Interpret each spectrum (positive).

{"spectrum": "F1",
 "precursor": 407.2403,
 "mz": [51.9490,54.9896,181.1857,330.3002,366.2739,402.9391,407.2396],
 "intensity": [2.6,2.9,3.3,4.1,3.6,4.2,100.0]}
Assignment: Unknown. Collision energy 27.5.

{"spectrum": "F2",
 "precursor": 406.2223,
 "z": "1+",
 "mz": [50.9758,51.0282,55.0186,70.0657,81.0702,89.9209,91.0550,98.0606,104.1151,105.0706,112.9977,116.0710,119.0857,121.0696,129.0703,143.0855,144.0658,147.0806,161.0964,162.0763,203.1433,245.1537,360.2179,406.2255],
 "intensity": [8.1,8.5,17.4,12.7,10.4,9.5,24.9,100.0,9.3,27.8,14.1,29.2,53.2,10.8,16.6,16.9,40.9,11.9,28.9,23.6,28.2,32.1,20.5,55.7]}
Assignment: Assigned ions: 144.0658 C6H10NO3+, 119.0857 C9H11+, 98.0606 C5H8NO+. The ion is C22H32NO6+. Collision energy 27.5.

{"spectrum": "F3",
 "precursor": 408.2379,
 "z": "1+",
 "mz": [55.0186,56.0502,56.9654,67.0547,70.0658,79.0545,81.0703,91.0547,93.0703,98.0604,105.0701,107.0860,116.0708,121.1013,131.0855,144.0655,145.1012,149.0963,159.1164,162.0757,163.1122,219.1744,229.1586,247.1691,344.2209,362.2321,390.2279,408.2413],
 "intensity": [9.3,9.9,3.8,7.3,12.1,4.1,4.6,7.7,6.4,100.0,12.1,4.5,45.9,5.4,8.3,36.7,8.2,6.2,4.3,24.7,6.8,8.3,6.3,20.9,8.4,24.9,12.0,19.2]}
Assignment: Fragment formulas: 247.1691 C16H23O2+, 162.0757 C6H12NO4+, 144.0655 C6H10NO3+, 116.0708 C5H10NO2+, 98.0604 C5H8NO+, 70.0658 C4H8N+. C22H34NO6+; most likely C22H33NO6 as [M+H]+. No structure assigned. Collision energy 27.5.

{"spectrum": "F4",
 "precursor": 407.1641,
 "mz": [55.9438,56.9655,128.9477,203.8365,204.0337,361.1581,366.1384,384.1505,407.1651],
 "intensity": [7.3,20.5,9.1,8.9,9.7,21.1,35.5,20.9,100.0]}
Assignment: No confident match or formula. Collision energy 27.5.

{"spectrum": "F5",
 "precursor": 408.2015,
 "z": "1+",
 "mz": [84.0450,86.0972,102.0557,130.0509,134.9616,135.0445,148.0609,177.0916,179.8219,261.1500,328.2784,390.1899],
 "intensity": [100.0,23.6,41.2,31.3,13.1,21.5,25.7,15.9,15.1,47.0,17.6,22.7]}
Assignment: C21H30NO7+; most likely C21H29NO7 as [M+H]+. No structure assigned. Class: Carboxylic acids and derivatives. Collision energy 27.5.
Possible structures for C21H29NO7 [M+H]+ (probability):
- O=C(O)CCC(NC(=O)CCCCCCCCc1ccc2c(c1)OCO2)C(=O)O (in silico) (0.20)
- none of these (0.80)

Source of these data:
Source given for the study: Marchantia polymorpha
Instrument: Q Exactive
Data set: Reference metabolome of Marchantia polymorpha, several tissues, redundant spectra removed
